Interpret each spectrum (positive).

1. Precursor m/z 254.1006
115.965 ; intensité 33 / 172.097 ; intensité 999 C8H14NO3+ loss of C2H3NaO2 / 173.098 ; intensité 69 / 194.079 ; intensité 200 C8H13NNaO3+ loss of C2H4O2 / 254.100 ; intensité 287 C10H17NNaO5+ precursor
Annotation: Likely formula C10H17NO5 ([M+Na]+, ion C10H17NNaO5+). Class: Carboxylic acids and derivatives. (p = 0.91). Elutes at 10.2 min.
Possible structures for C10H17NO5 [M+Na]+ (probability): 2-[acetyl(2-acetyloxyethyl)amino]ethyl acetate, CC(=O)OCCN(CCOC(C)=O)C(C)=O, p=0.42; (2-acetamido-3-acetyloxybutyl) acetate, CC(=O)NC(COC(C)=O)C(C)OC(C)=O, p=0.04; CC(=O)OCC(COC(C)=O)N(C)C(C)=O (in silico), p=0.03; not listed, p=0.51

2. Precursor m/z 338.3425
111.117 ; intensité 49 C8H15+ / 135.115 ; intensité 64 / 163.148 ; intensité 52 C12H19+ / 177.164 ; intensité 50 C13H21+ / 198.184 ; intensité 57 C12H24NO+ / 268.262 ; intensité 48 C17H34NO+ loss of C5H10 / 282.279 ; intensité 52 C18H36NO+ loss of C4H8 / 303.305 ; intensité 148 C22H39+ loss of H2O + NH3 / 321.316 ; intensité 315 C22H41O+ loss of NH3 / 338.342 ; intensité 999 C22H44NO+ precursor
Annotation: Likely formula C22H43NO ([M+H]+, ion C22H44NO+). Class: Fatty Acyls. (p = 0.95). Elutes at 10.0 min.

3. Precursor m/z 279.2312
95.086 ; intensité 144 C7H11+ / 109.101 ; intensité 234 C8H13+ / 123.117 ; intensité 149 C9H15+ / 137.133 ; intensité 125 C10H17+ / 187.147 ; intensité 97 / 209.152 ; intensité 153 C13H21O2+ loss of C5H10 / 223.168 ; intensité 139 C14H23O2+ loss of C4H8 / 237.185 ; intensité 94 C15H25O2+ loss of C3H6 / 261.220 ; intensité 92 C18H29O+ loss of H2O / 279.232 ; intensité 999 C18H31O2+ precursor
Annotation: Composition C18H31O2+; not identified further. (p = 1.00). Elutes at 7.4 min.

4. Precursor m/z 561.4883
133.101 ; intensité 192 C10H13+ / 147.117 ; intensité 176 C11H15+ / 161.132 ; intensité 168 C12H17+ / 179.143 ; intensité 188 C12H19O+ / 245.226 ; intensité 543 C18H29+ / 263.238 ; intensité 999 C18H31O+ / 264.240 ; intensité 250 / 281.247 ; intensité 318 C18H33O2+ / 543.477 ; intensité 185 C36H63O3+ loss of H2O / 561.488 ; intensité 686 C36H65O4+ precursor
Annotation: Composition C36H65O4+; not identified further. (p = 1.00). Elutes at 8.1 min.

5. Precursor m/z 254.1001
172.097 ; intensité 999 C8H14NO3+ loss of C2H3NaO2 / 173.100 ; intensité 165 / 194.078 ; intensité 94 C8H13NNaO3+ loss of C2H4O2 / 252.147 ; intensité 37 / 254.100 ; intensité 308 C10H17NNaO5+ precursor
Annotation: Likely formula C10H17NO5 ([M+Na]+, ion C10H17NNaO5+). (p = 0.91). Elutes at 10.7 min.
Possible structures for C10H17NO5 [M+Na]+ (probability): 2-[acetyl(2-acetyloxyethyl)amino]ethyl acetate, CC(=O)OCCN(CCOC(C)=O)C(C)=O, p=0.42; (2-acetamido-3-acetyloxybutyl) acetate, CC(=O)NC(COC(C)=O)C(C)OC(C)=O, p=0.04; CC(=O)OCC(COC(C)=O)N(C)C(C)=O (in silico), p=0.03; not listed, p=0.51

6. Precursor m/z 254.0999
172.096 ; intensité 999 C8H14NO3+ loss of C2H3NaO2 / 173.101 ; intensité 172 / 186.111 ; intensité 132 / 194.074 ; intensité 78 / 195.080 ; intensité 55 / 254.100 ; intensité 244 C10H17NNaO5+ precursor
Annotation: Likely formula C10H17NO5 ([M+Na]+, ion C10H17NNaO5+). (p = 0.91). Elutes at 9.6 min.
Possible structures for C10H17NO5 [M+Na]+ (probability): 2-[acetyl(2-acetyloxyethyl)amino]ethyl acetate, CC(=O)OCCN(CCOC(C)=O)C(C)=O, p=0.42; (2-acetamido-3-acetyloxybutyl) acetate, CC(=O)NC(COC(C)=O)C(C)OC(C)=O, p=0.04; CC(=O)OCC(COC(C)=O)N(C)C(C)=O (in silico), p=0.03; not listed, p=0.51

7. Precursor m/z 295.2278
105.071 ; intensité 142 C8H9+ / 125.096 ; intensité 153 C8H13O+ / 151.112 ; intensité 146 C10H15O+ / 161.132 ; intensité 145 C12H17+ / 171.102 ; intensité 157 C9H15O3+ / 179.143 ; intensité 347 C12H19O+ / 259.205 ; intensité 164 C18H27O+ loss of 2 H2O / 277.217 ; intensité 999 C18H29O2+ loss of H2O / 278.220 ; intensité 191 / 295.227 ; intensité 518 C18H31O3+ precursor
Annotation: Composition C18H31O3+; not identified further. (p = 1.00). Elutes at 5.7 min.

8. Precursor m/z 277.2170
95.086 ; intensité 402 C7H11+ / 109.101 ; intensité 398 C8H13+ / 123.116 ; intensité 312 C9H15+ / 137.133 ; intensité 180 C10H17+ / 149.132 ; intensité 276 C11H17+ / 173.132 ; intensité 229 C13H17+ / 187.146 ; intensité 213 / 223.170 ; intensité 188 C14H23O2+ loss of C4H6 / 261.221 ; intensité 194 / 277.217 ; intensité 999 C18H29O2+ precursor
Annotation: Composition C18H29O2+; not identified further. (p = 1.00). Elutes at 5.6 min.

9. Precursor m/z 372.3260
103.054 ; intensité 67 C8H7+ / 105.069 ; intensité 496 C8H9+ / 106.074 ; intensité 58 / 121.102 ; intensité 25 / 122.096 ; intensité 108 C8H12N+ / 130.063 ; intensité 28 / 204.135 ; intensité 25 / 205.142 ; intensité 24 / 372.327 ; intensité 999 C25H42NO+ precursor
Annotation: Likely formula C25H41NO ([M+H]+, ion C25H42NO+). (p = 0.95). Elutes at 9.3 min.

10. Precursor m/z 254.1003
172.097 ; intensité 999 C8H14NO3+ loss of C2H3NaO2 / 173.099 ; intensité 158 / 186.111 ; intensité 51 C9H16NO3+ loss of CHNaO2 / 194.083 ; intensité 104 / 254.101 ; intensité 321 C10H17NNaO5+ precursor
Annotation: Likely formula C10H17NO5 ([M+Na]+, ion C10H17NNaO5+). (p = 0.91). Elutes at 10.2 min.
Possible structures for C10H17NO5 [M+Na]+ (probability): 2-[acetyl(2-acetyloxyethyl)amino]ethyl acetate, CC(=O)OCCN(CCOC(C)=O)C(C)=O, p=0.42; (2-acetamido-3-acetyloxybutyl) acetate, CC(=O)NC(COC(C)=O)C(C)OC(C)=O, p=0.04; CC(=O)OCC(COC(C)=O)N(C)C(C)=O (in silico), p=0.03; not listed, p=0.51

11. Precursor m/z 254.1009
172.097 ; intensité 999 C8H14NO3+ loss of C2H3NaO2 / 173.103 ; intensité 179 / 186.114 ; intensité 54 C9H16NO3+ loss of CHNaO2 / 194.078 ; intensité 196 C8H13NNaO3+ loss of C2H4O2 / 252.130 ; intensité 37 / 254.101 ; intensité 373 C10H17NNaO5+ precursor
Annotation: Likely formula C10H17NO5 ([M+Na]+, ion C10H17NNaO5+). (p = 0.91). Elutes at 10.7 min.
Possible structures for C10H17NO5 [M+Na]+ (probability): 2-[acetyl(2-acetyloxyethyl)amino]ethyl acetate, CC(=O)OCCN(CCOC(C)=O)C(C)=O, p=0.42; (2-acetamido-3-acetyloxybutyl) acetate, CC(=O)NC(COC(C)=O)C(C)OC(C)=O, p=0.04; CC(=O)OCC(COC(C)=O)N(C)C(C)=O (in silico), p=0.03; not listed, p=0.51

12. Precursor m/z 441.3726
133.104 ; intensité 70 / 135.079 ; intensité 60 / 135.117 ; intensité 90 C10H15+ / 149.096 ; intensité 114 C10H13O+ / 149.132 ; intensité 85 C11H17+ / 175.149 ; intensité 61 C13H19+ / 189.163 ; intensité 62 C14H21+ / 235.172 ; intensité 85 / 287.238 ; intensité 88 C20H31O+ / 441.373 ; intensité 999 C30H49O2+ precursor
Annotation: Composition C30H49O2+; not identified further. (p = 0.99). Elutes at 9.4 min.

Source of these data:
Species: Cyanobacteria
Instrument: maXis
Study design: A library of fractions from cyanobacterial collections was profiled by LC-MS/MS for natural product discovery on plates 32, 33 and 34. Runs are fractions of different collections plus solvent blanks; no experimental groups are compared.
Title: Cyanobacteria Plate 32 33 34
